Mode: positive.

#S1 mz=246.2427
246.2418; 100.0 <precursor>,
228.2329; 28.3 <C14H30NO+ (loss of H2O)>,
131.0024; 10.5,
106.0857; 9.8,
149.0118; 7.8,
102.0911; 5.7,
70.0662; 5.3
Result: The ion is C14H32NO2+. Estimated probability 0.99. Elutes at 4.6 min.

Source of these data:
MS platform: impact
Study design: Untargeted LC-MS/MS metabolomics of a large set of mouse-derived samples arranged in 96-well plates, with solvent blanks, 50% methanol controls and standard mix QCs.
Run type: blank
Method: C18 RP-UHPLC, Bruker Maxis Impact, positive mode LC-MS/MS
